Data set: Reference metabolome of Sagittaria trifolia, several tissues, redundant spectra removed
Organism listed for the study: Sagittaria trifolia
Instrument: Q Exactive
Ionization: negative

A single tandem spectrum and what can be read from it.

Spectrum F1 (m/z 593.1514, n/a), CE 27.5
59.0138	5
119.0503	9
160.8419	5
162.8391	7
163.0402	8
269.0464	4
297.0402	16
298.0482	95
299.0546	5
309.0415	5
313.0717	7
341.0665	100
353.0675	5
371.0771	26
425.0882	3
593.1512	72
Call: Ion C27H29O15-, likely [M-H]- of C27H30O15; structure open.
